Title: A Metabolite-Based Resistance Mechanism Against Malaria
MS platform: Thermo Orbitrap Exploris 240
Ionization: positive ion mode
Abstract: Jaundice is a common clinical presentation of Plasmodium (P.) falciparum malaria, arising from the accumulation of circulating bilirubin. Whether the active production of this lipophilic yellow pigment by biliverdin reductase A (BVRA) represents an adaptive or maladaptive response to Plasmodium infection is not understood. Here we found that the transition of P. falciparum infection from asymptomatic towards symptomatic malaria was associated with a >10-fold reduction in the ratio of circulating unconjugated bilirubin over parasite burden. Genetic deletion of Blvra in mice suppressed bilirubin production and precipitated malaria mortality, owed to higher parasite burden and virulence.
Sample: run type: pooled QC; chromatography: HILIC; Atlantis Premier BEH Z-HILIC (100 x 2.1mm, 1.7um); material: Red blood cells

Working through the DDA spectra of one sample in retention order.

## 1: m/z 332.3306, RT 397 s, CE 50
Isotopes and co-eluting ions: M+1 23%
58.0651 38 C3H8N+
91.0541 100 C7H7+
240.2685 22 C16H34N+ loss of C7H8
332.3309 57 C23H42N+ precursor
ID: [M]+ of C23H42N: Benzyl-dimethyl-tetradecylammonium, CCCCCCCCCCCCCC[N+](C)(C)Cc1ccccc1, or an isomer much like it. Class: Benzene and substituted derivatives. Estimated probability 0.97.
Chance of each structure for C23H42N [M]+: Benzyl-dimethyl-tetradecylammonium, CCCCCCCCCCCCCC[N+](C)(C)Cc1ccccc1 (0.97); other (0.03)

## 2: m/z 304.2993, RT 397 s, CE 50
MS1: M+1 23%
58.0651 36 C3H8N+
91.0542 100 C7H7+
138.0565 2
145.9682 2
212.2371 24 C14H30N+ loss of C7H8
304.3000 53 C21H38N+ precursor
ID: [M]+ of C21H38N: Benzododecinium, CCCCCCCCCCCC[N+](C)(C)Cc1ccccc1, or an isomer much like it. Class: Benzene and substituted derivatives. Estimated probability 0.97.
Chance of each structure for C21H38N [M]+: Benzododecinium, CCCCCCCCCCCC[N+](C)(C)Cc1ccccc1 (0.97); other (0.03)

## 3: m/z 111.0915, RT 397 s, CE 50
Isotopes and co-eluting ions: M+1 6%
43.0541 1 C3H7+ loss of C3H4N2
70.0651 17 C4H8N+ loss of C2H3N
77.9856 1
82.0640 1
111.0916 100 C6H11N2+ precursor
ID: Ion formula C6H11N2+; adduct and structure open. Estimated probability 0.99.

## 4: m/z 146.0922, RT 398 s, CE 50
42.0338 3
43.0178 20 C2H3O+
45.0334 10 C2H5O+
60.0556 4
60.0807 45
69.0335 2 C4H5O+ loss of CH7N3O
72.0807 1 C4H10N+ loss of CH2N2O2
86.0599 11 C4H8NO+ loss of CH4N2O
87.0440 100 C4H7O2+ loss of CH5N3
104.0703 2 C4H10NO2+ loss of CH2N2
111.0551 2 C5H7N2O+ loss of H2O + NH3
128.0814 2 C5H10N3O+ loss of H2O
146.0937 22 C5H12N3O2+ precursor
ID: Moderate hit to 4-guanidinobutanoic acid, N=C(N)NCCCC(=O)O; C5H11N3O2 as [M+H]+. The formula is firmer than the structure. (Organic acids and derivatives / Carboxylic acids and derivatives)

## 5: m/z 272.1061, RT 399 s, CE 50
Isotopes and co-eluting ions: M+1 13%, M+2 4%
60.0809 13 C3H10N+
92.9251 9
107.0608 27 C6H7N2+
125.0166 22 C5H5N2S+
126.0252 16 C5H6N2S+•
133.9652 9
141.0481 17 C6H9N2S+
169.0429 100 C7H9N2OS+
185.0381 9 C7H9N2O2S+ loss of C4H9NO
228.1163 35 C10H18N3OS+ loss of CO2
254.8591 10
ID: Ion formula C11H18N3O3S+; adduct and structure open. Class: Carboxylic acids and derivatives. Estimated probability 1.00.

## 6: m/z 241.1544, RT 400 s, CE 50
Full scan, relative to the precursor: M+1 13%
58.0651 24 C3H8N+
70.0651 3 C4H8N+
72.0808 1
84.0807 9 C5H10N+
98.0964 2 C6H12N+
128.1069 4 C7H14NO+
144.1026 1 C7H14NO2+ loss of C5H7NO
168.1015 1
196.0965 5 C10H14NO3+ loss of C2H7N
241.1546 100 C12H21N2O3+ precursor
ID: Ion formula C12H21N2O3+; adduct and structure open. Class: Carboxylic acids and derivatives. Estimated probability 1.00.
Chance of each structure: N,N-dimethyl-prolyl-proline, C[N+]1(C)CCCC1C(=O)N1CCCC1C(=O)O as [M]+ (0.30); CN(C)CCC=CC(=O)N1CCCC1C(=O)O as [M+H]+ (in silico) (0.03); other (0.67)

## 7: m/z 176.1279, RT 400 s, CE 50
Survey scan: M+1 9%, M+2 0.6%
41.0385 5 C3H5+
42.0337 2
43.0178 17 C2H3O+
43.0542 7 C3H7+
57.0334 7 C3H5O+
58.0652 2 C3H8N+
60.0807 51 C3H10N+
71.0491 19 C4H7O+
87.0442 3
99.0440 15 C5H7O2+ loss of C3H11NO
102.0913 15 C5H12NO+ loss of C3H6O2
117.0545 65 C5H9O3+ loss of C3H9N
146.8171 1
176.1280 100 C8H18NO3+ precursor
ID: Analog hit: Carnitine | C[N+](C)(C)CC(O)CC(=O)[O-] | [M+H]+ | delta +14.0157 | +CH2. So [M+H]+ of C8H17NO3. Probably one more CH2 (methylated form or homolog); the site is not known.

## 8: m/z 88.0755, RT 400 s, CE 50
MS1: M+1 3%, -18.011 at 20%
43.0179 28 C2H3O+ loss of C2H7N
44.0497 9 C2H6N+ loss of C2H4O
51.9267 7
70.0651 65 C4H8N+ loss of H2O
79.9247 8
88.0755 100 C4H10NO+ precursor
ID: Ion formula C4H10NO+; adduct and structure open. Estimated probability 1.00.

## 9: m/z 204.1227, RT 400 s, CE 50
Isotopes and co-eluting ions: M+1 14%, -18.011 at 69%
60.0809 13 C3H10N+
85.0284 100 C4H5O2+
174.0563 8
ID: Ion formula C9H18NO4+; adduct and structure open. Estimated probability 1.00.

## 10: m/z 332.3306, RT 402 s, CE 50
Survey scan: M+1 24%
58.0650 38 C3H8N+
91.0541 100 C7H7+
240.2684 25 C16H34N+ loss of C7H8
240.2992 1
332.3310 76 C23H42N+ precursor
ID: [M]+ of C23H42N: Benzyl-dimethyl-tetradecylammonium, CCCCCCCCCCCCCC[N+](C)(C)Cc1ccccc1, or an isomer much like it. Class: Benzene and substituted derivatives. Estimated probability 0.97.
Chance of each structure for C23H42N [M]+: Benzyl-dimethyl-tetradecylammonium, CCCCCCCCCCCCCC[N+](C)(C)Cc1ccccc1 (0.97); other (0.03)

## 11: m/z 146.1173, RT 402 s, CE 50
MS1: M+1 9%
43.0178 24 C2H3O+
45.0334 10 C2H5O+
58.0651 2
60.0558 2
60.0807 46 C3H10N+ loss of C4H6O2
72.0808 2
86.0600 5 C4H8NO+ loss of C3H8O
86.0963 2
87.0440 100 C4H7O2+ loss of C3H9N
146.1175 70 C7H16NO2+ precursor
ID: Ion formula C7H16NO2+; adduct and structure open. Estimated probability 1.00.

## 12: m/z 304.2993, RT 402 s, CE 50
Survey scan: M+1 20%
58.0650 39 C3H8N+
91.0541 100 C7H7+
208.8836 3
212.2374 23 C14H30N+ loss of C7H8
304.2997 52 C21H38N+ precursor
ID: [M]+ of C21H38N: Benzododecinium, CCCCCCCCCCCC[N+](C)(C)Cc1ccccc1, or an isomer much like it. Class: Benzene and substituted derivatives. Estimated probability 0.97.
Chance of each structure for C21H38N [M]+: Benzododecinium, CCCCCCCCCCCC[N+](C)(C)Cc1ccccc1 (0.97); other (0.03)

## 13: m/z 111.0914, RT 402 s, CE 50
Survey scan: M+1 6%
42.0339 1
43.0541 2 C3H7+ loss of C3H4N2
70.0651 21 C4H8N+ loss of C2H3N
111.0916 100 C6H11N2+ precursor
ID: Ion formula C6H11N2+; adduct and structure open. Estimated probability 0.99.

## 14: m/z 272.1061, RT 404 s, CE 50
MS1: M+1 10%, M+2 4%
60.0808 32 C3H10N+
67.0418 12
107.0604 47 C6H7N2+
125.0171 39 C5H5N2S+
126.0250 27 C5H6N2S+•
141.0476 14 C6H9N2S+
169.0431 100 C7H9N2OS+
172.1121 9
213.0327 10 C8H9N2O3S+ loss of C3H9N
228.1159 32 C10H18N3OS+ loss of CO2
ID: Ion formula C11H18N3O3S+; adduct and structure open. Class: Carboxylic acids and derivatives. Estimated probability 1.00.

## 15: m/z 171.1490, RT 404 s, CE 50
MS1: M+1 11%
46.0653 77 C2H8N+
55.0543 47 C4H7+
72.0445 100 C3H6NO+ loss of C6H13N
77.9145 26
83.0856 27 C6H11+ loss of C3H8N2O
89.0708 62 C3H9N2O+ loss of C6H10
ID: C9H18N2O, seen as [M+H]+; assigned to 3-Cyclohexyl-1,1-dimethylurea, CN(C)C(=O)NC1CCCCC1. Class: Organic carbonic acids and derivatives. Estimated probability 0.92.
Chance of each structure for C9H18N2O [M+H]+: 3-Cyclohexyl-1,1-dimethylurea, CN(C)C(=O)NC1CCCCC1 (0.92); other (0.08)

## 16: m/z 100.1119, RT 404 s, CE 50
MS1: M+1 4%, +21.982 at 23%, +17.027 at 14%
42.0222 12
55.0543 26 C4H7+ loss of C2H7N
83.0855 17 C6H11+ loss of NH3
100.1121 100 C6H14N+ precursor
ID: Ion formula C6H14N+; adduct and structure open. Estimated probability 1.00.

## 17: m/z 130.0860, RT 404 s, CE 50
41.0386 2
56.0495 3
57.0698 15 C4H9+ loss of C2H3NO2
74.0963 8 C4H12N+ loss of C2O2
84.0441 7 C4H6NO+ loss of C2H6O
84.0807 100 C5H10N+ loss of CH2O2
130.0863 33 C6H12NO2+ precursor
ID: C6H12NO2+; most likely C6H11NO2 as [M+H]+. No structure assigned. Class: Carboxylic acids and derivatives. Estimated probability 1.00.

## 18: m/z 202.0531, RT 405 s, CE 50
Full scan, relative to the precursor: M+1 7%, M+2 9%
51.9129 20
53.0109 22
80.0497 88 C5H6N+
100.9355 19
123.0112 34 C3H7O3S+ loss of C5H5N
128.1071 20
176.1315 19
202.0521 100 C8H12NO3S+ precursor
ID: Ion formula C8H12NO3S+; adduct and structure open. Class: Pyridines and derivatives. Estimated probability 0.96.
Chance of each structure for C8H11NO3S [M+H]+: 3-pyridin-1-ium-1-ylpropane-1-sulfonic acid, O=S(=O)([O-])CCC[n+]1ccccc1 (0.13); other (0.87)

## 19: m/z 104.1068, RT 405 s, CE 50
58.0652 65 C3H8N+ loss of C2H6O
60.0807 25 C3H10N+ loss of C2H4O
104.1070 100 C5H14NO+ precursor
ID: Ion formula C5H14NO+; adduct and structure open. Class: Organonitrogen compounds. Estimated probability 1.00.

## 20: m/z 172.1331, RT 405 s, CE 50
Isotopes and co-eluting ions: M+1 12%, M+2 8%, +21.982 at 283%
40.0119 56
67.0543 100 C5H7+
109.1012 63 C8H13+ loss of CH5NO2
131.9522 53
ID: Ion formula C9H18NO2+; adduct and structure open. Estimated probability 0.99.

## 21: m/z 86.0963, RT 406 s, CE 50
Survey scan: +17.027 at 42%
41.0382 24 C3H5+ loss of C2H7N
44.0495 30 C2H6N+ loss of C3H6
86.0965 100 C5H12N+ precursor
ID: Ion formula C5H12N+; adduct and structure open. May be an in-source fragment. Estimated probability 0.99.

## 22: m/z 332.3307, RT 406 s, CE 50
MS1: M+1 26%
57.0699 2
58.0651 37 C3H8N+
91.0542 100 C7H7+
240.2684 25 C16H34N+ loss of C7H8
332.3310 86 C23H42N+ precursor
ID: [M]+ of C23H42N: Benzyl-dimethyl-tetradecylammonium, CCCCCCCCCCCCCC[N+](C)(C)Cc1ccccc1, or an isomer much like it. Class: Benzene and substituted derivatives. Estimated probability 0.97.
Chance of each structure for C23H42N [M]+: Benzyl-dimethyl-tetradecylammonium, CCCCCCCCCCCCCC[N+](C)(C)Cc1ccccc1 (0.97); other (0.03)

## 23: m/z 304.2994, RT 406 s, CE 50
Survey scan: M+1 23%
54.9449 2
58.0651 41 C3H8N+
88.9951 2
91.0541 100 C7H7+
193.1489 2
212.2374 25 C14H30N+ loss of C7H8
258.0432 2
304.2999 47 C21H38N+ precursor
ID: Ion formula C21H38N+; adduct and structure open. Class: Benzene and substituted derivatives. Estimated probability 1.00.

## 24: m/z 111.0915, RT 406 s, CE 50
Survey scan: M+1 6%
42.0339 1 C2H4N+ loss of C4H7N
43.0542 2 C3H7+ loss of C3H4N2
54.9703 1
70.0651 20 C4H8N+ loss of C2H3N
77.9816 1
111.0916 100 C6H11N2+ precursor
ID: Ion formula C6H11N2+; adduct and structure open. Estimated probability 0.99.

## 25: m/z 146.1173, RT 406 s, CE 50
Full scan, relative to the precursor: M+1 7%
43.0178 19 C2H3O+
45.0335 13 C2H5O+
60.0807 53 C3H10N+ loss of C4H6O2
72.0808 22 C4H10N+ loss of C3H6O2
87.0441 100 C4H7O2+ loss of C3H9N
112.1122 6
146.1177 76 C7H16NO2+ precursor
ID: Ion formula C7H16NO2+; adduct and structure open. Estimated probability 1.00.
